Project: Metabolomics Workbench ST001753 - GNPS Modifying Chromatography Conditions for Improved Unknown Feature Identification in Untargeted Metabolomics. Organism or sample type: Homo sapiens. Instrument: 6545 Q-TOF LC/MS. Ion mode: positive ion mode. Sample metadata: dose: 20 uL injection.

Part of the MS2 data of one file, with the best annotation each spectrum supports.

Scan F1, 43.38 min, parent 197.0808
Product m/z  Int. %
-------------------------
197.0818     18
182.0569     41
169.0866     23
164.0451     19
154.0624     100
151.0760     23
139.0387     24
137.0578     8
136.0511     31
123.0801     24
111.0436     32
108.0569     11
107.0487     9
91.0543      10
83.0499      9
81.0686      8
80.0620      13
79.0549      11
Fragments: 123.0801 C8H11O+, 111.0436 C6H7O2+. Likely formula C10H12O4 ([M+H]+, ion C10H13O4+). Estimated probability 0.98.
Ranked candidates for C10H12O4 [M+H]+: 2,6-dimethoxy-3,5-dimethylcyclohexa-2,5-diene-1,4-dione, COC1=C(C)C(=O)C(C)=C(OC)C1=O, p=7%; 4,5-dimethoxy-3,6-dimethylcyclohexa-3,5-diene-1,2-dione, COC1=C(C)C(=O)C(=O)C(C)=C1OC, p=4%; something else, p=89%

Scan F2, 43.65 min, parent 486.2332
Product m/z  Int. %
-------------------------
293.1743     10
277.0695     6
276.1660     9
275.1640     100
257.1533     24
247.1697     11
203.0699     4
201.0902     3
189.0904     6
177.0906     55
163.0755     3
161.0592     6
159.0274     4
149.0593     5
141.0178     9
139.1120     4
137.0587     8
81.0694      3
Likely formula C23H32O10 ([M+NH4]+, ion C23H36NO10+). Estimated probability 0.97.

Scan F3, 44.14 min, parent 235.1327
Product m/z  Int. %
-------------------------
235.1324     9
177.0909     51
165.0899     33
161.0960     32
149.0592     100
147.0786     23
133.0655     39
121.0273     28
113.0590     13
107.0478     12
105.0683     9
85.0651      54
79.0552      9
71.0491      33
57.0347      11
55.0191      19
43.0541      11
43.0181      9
Likely formula C14H18O3 ([M+H]+, ion C14H19O3+). Class: Organooxygen compounds. Estimated probability 0.92.
Ranked candidates for C14H18O3 [M+H]+: 1-(4-ethoxyphenyl)hexane-1,5-dione, CCOc1ccc(C(=O)CCCC(C)=O)cc1, p=47%; something else, p=53%

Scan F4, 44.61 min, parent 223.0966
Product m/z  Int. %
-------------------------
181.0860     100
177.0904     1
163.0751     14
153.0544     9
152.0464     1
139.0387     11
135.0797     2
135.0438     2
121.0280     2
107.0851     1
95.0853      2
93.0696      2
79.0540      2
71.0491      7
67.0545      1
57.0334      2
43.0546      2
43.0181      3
Main product ions: 181.0860 C10H13O3+, 163.0751 C10H11O2+. The ion is C12H15O4+. Class: Fatty Acyls. Estimated probability 1.00.

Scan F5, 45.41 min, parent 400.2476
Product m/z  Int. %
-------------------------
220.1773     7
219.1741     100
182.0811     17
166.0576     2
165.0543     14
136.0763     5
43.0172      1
Main product ions: 219.1741 C15H23O+, 182.0811 C9H12NO3+, 165.0543 C9H9O3+. Likely formula C24H33NO4 ([M+H]+, ion C24H34NO4+). Class: Carboxylic acids and derivatives. Estimated probability 0.98.
Ranked candidates for C24H33NO4 [M+H]+: CC(C)(C)c1cc(CNC(Cc2ccc(O)cc2)C(=O)O)cc(C(C)(C)C)c1O (in silico), p=21%; something else, p=79%

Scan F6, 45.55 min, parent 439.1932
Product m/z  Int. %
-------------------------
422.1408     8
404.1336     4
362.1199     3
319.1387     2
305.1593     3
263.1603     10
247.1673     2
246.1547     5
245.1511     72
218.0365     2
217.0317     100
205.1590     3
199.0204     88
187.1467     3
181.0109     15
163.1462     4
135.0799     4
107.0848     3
Peaks explained: 217.0317 C6H10NaO7+, 199.0204 C6H8NaO6+. Likely formula C20H32O9 ([M+Na]+, ion C20H32NaO9+). Estimated probability 0.97.

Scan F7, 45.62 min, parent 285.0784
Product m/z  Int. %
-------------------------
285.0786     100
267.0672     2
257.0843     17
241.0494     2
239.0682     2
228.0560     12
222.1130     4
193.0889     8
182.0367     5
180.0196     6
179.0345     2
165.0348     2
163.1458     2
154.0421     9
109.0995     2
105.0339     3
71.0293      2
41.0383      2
Fragments: 257.0843 C15H14ClN2+, 182.0367 C9H9ClNO+, 154.0421 C8H9ClN+, 105.0339 C7H5O+. Likely formula C16H13ClN2O ([M+H]+, ion C16H14ClN2O+). Class: Benzodiazepines. Estimated probability 1.00.
Ranked candidates for C16H13ClN2O [M+H]+: 8-chloro-1-methyl-5-phenyl-3H-1,4-benzodiazepin-2-one, CN1C(=O)CN=C(c2ccccc2)c2ccc(Cl)cc21, p=12%; CC1N=C(c2ccccc2)c2cc(Cl)ccc2NC1=O, p=7%; something else, p=81%

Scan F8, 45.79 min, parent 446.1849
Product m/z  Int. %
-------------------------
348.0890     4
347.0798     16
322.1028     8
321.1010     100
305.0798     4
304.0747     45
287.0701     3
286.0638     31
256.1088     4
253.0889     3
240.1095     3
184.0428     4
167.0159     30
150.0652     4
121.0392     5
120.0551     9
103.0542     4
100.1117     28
Fragment formulas: 321.1010 C14H17N4O3S+, 304.0747 C14H14N3O3S+, 286.0638 C14H12N3O2S+, 167.0159 C8H7O2S+. Likely formula C21H27N5O4S ([M+H]+, ion C21H28N5O4S+). Class: Benzene and substituted derivatives. Estimated probability 0.96.

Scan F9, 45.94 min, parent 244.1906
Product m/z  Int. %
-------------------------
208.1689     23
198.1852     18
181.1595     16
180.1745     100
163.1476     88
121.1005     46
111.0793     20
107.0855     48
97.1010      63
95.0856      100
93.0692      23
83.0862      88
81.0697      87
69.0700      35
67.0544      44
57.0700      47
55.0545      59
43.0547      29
Fragments: 180.1745 C12H22N+, 163.1476 C12H19+, 97.1010 C7H13+, 95.0856 C7H11+, 83.0862 C6H11+, 81.0697 C6H9+. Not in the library, but it fragments like Brassylic acid (O=C(O)CCCCCCCCCCCC(=O)O) offset by -0.9840 = +HN -O. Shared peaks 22, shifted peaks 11. Formula C13H25NO3, [M+H]+. Probably O replaced by NH (such as acid to amide); the site is not known. Treat the relationship as a lead only.

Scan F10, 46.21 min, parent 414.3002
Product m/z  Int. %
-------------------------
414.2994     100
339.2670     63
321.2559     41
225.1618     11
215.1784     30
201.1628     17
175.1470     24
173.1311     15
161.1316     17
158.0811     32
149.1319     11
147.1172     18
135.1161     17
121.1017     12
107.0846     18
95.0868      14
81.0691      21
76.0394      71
Losses: C2H5NO2 (glycine) to 339.2670. [M+H-2H2O]+, C26H43NO5, C1CC2(C)C(CC1O)CC(O)C1C2CCC2(C)C(C(C)CCC(=O)NCC(=O)O)CCC12, Glycoursodeoxycholic acid [level 2]. Compound class: Steroids and steroid derivatives.

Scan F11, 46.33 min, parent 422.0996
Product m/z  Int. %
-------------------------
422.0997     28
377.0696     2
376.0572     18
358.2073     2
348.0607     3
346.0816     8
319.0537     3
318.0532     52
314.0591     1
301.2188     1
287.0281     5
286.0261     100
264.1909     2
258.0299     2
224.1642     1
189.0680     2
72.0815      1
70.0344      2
Neutral losses: C2H6O (ethanol) to 376.0572. [M+H]+, C20H20ClNO7, CCOC(=O)c1c(COCC(=O)O)nc(C)c(C(=O)OC)c1-c1ccccc1Cl, O-Des[2-aminoethyl]-O-carboxymethyl dehydroamlodipine [level 2]

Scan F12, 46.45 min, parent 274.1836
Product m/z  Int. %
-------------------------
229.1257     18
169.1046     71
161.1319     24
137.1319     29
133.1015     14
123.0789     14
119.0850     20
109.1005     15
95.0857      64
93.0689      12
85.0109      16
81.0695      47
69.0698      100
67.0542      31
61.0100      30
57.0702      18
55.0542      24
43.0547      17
Peaks explained: 169.1046 C10H17S+, 95.0857 C7H11+, 81.0695 C6H9+, 69.0698 C5H9+. The ion is C14H28NO2S+. Estimated probability 0.99.

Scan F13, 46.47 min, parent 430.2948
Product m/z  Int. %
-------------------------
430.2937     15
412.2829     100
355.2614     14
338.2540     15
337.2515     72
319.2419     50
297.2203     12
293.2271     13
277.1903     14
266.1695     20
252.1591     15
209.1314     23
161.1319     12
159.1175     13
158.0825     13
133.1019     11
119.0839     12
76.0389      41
Main product ions: 412.2829 C26H38NO3+, 337.2515 C24H33O+. The ion is C26H40NO4+. Estimated probability 1.00.

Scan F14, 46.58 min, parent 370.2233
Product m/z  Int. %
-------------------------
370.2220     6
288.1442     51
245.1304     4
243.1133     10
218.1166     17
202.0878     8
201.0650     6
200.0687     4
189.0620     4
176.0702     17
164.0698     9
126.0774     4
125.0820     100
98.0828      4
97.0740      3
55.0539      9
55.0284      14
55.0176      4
Peaks explained: 288.1442 C14H18N5O2+, 243.1133 C14H15N2O2+, 218.1166 C13H16NO2+, 176.0702 C10H10NO2+, 125.0820 C5H9N4+, 55.0284 C2H3N2+. Cilostazol, C20H27N5O2, [M+H]+, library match (level 2). SMILES O=C1CCc2cc(OCCCCc3nnnn3C3CCCCC3)ccc2N1. (Quinolines and derivatives)

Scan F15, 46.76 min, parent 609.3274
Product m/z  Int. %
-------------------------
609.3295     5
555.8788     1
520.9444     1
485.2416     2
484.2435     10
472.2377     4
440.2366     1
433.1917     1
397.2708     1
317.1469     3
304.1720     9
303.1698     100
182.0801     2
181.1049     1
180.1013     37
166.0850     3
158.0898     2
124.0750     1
Not annotated.

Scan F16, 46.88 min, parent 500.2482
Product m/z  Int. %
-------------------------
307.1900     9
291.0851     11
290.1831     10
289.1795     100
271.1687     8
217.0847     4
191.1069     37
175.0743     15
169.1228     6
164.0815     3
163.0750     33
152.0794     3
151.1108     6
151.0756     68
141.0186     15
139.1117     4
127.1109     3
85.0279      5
Likely formula C24H34O10 ([M+NH4]+, ion C24H38NO10+). Estimated probability 0.97.

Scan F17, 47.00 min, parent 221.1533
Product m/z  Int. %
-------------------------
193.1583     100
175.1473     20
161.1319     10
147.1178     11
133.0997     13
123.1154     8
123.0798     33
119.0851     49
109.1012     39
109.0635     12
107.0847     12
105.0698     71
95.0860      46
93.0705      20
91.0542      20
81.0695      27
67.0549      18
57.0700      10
Assigned ions: 193.1583 C13H21O+, 123.0798 C8H11O+, 119.0851 C9H11+, 109.1012 C8H13+, 105.0698 C8H9+, 95.0860 C7H11+. The ion is C14H21O2+. Estimated probability 1.00.

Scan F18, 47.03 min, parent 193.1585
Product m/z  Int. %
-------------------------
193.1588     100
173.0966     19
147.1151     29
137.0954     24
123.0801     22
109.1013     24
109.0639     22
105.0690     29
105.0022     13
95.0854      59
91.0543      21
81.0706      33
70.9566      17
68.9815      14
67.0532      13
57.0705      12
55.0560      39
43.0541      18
Fragment formulas: 95.0854 C7H11+, 81.0706 C6H9+. The ion is C13H21O+. Estimated probability 1.00.
Ranked candidates for C13H20O [M+H]+: Damascone, CC=CC(=O)C1=C(C)CCCC1(C)C, p=12%; 5,8-Megastigmadien-4-one, CC=CCC1=C(C)C(=O)CCC1(C)C, p=12%; Myrac aldehyde, CC(C)=CCCC1=CCC(C=O)CC1, p=9%; something else, p=67%

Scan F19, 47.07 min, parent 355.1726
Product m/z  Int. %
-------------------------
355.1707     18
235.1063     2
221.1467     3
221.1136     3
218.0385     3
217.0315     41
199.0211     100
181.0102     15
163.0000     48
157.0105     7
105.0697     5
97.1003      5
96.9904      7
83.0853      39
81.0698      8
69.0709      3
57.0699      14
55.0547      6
Likely formula C16H28O7 ([M+Na]+, ion C16H28NaO7+). Class: Organooxygen compounds. Estimated probability 0.98.
Ranked candidates for C16H28O7 [M+Na]+: CC1CCC(C(C)C)C(OC2OC(C(=O)O)C(O)C(O)C2O)C1, p=42%; something else, p=58%

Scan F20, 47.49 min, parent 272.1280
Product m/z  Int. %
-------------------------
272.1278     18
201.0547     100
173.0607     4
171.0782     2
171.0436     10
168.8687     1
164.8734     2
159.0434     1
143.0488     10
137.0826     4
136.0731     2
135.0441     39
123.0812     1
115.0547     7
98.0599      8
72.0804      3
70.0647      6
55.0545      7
The precursor loses C4H9N (pyrrolidine) to 201.0547. [M+H]+ of C16H17NO3. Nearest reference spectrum Piperyline, O=C(C=CC=Cc1ccc2c(c1)OCO2)N1CCCC1; the fit is partial, so an isomer is as likely. Belongs to Benzodioxoles.

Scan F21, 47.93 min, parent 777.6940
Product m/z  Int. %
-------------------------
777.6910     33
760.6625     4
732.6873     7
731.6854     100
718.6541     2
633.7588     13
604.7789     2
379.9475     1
The ion is C47H94NaO6+. Class: Carboxylic acids and derivatives. Estimated probability 0.92.

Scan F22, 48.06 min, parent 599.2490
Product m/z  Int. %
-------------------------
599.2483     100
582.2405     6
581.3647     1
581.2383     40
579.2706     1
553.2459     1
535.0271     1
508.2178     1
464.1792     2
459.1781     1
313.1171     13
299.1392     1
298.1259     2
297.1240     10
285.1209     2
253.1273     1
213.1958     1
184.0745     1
Likely formula C33H34N4O7 ([M+H]+, ion C33H35N4O7+). Class: Tetrapyrroles and derivatives. Estimated probability 0.90.

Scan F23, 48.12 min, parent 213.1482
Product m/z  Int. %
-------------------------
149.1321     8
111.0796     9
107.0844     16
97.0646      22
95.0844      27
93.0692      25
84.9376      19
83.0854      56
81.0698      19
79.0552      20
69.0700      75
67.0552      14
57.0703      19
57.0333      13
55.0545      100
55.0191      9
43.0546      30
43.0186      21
Assigned ions: 83.0854 C6H11+, 69.0700 C5H9+, 55.0545 C4H7+, 43.0546 C3H7+. The ion is C12H21O3+. Estimated probability 1.00.

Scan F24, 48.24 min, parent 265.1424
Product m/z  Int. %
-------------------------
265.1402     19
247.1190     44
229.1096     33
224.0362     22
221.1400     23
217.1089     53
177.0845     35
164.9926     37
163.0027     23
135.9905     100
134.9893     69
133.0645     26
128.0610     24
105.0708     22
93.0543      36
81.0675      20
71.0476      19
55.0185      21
Unassigned.

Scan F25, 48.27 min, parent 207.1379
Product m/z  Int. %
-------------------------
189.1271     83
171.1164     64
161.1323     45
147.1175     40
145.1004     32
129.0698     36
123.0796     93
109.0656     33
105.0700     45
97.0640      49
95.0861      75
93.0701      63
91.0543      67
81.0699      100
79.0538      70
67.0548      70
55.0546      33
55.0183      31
Fragment formulas: 189.1271 C13H17O+, 123.0796 C8H11O+, 95.0861 C7H11+, 81.0699 C6H9+. The ion is C13H19O2+. Estimated probability 0.99.

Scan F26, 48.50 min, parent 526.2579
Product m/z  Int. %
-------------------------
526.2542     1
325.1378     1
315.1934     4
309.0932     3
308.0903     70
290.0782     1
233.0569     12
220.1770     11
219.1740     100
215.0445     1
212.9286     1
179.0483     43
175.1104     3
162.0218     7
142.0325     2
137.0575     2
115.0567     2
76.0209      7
Peaks explained: 308.0903 C10H18N3O6S+, 219.1740 C15H23O+. Likely formula C25H39N3O7S ([M+H]+, ion C25H40N3O7S+). Class: Carboxylic acids and derivatives. Estimated probability 0.95.
Ranked candidates for C25H39N3O7S [M+H]+: CC(C)(C)c1cc(CSCC(NC(=O)CCC(N)C(=O)O)C(=O)NCC(=O)O)cc(C(C)(C)C)c1O, p=30%; something else, p=70%

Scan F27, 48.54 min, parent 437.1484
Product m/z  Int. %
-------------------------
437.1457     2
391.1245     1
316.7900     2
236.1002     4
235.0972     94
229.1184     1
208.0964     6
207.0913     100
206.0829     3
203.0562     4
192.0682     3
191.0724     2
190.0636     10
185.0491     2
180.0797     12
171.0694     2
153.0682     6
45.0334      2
Main product ions: 235.0972 C14H11N4+, 207.0913 C14H11N2+. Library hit: Losartan carboxylic acid; C22H21ClN6O2; [M+H]+; CCCCc1nc(Cl)c(C(=O)O)n1Cc1ccc(-c2ccccc2-c2nn[nH]n2)cc1. Compound class: Benzenoids / Benzene and substituted derivatives.

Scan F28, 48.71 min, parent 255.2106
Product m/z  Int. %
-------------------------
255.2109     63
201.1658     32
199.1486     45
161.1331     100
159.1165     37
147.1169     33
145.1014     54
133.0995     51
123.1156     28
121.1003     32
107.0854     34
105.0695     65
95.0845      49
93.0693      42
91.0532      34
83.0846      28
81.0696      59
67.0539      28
Fragments: 199.1486 C15H19+, 161.1331 C12H17+, 145.1014 C11H13+, 105.0695 C8H9+, 95.0845 C7H11+, 81.0696 C6H9+. The ion is C19H27+. Class: Steroids and steroid derivatives. Estimated probability 1.00.
Ranked candidates for C19H30O2 [M+H-2H2O]+: CC12C=CCC1C1C(O)CC3CC(O)CCC3(C)C1CC2, p=10%; something else, p=90%

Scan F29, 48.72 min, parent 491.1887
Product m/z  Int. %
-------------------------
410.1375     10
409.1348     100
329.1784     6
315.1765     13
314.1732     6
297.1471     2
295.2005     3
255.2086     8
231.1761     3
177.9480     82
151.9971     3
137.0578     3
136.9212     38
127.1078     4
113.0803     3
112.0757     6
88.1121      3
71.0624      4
Unassigned.
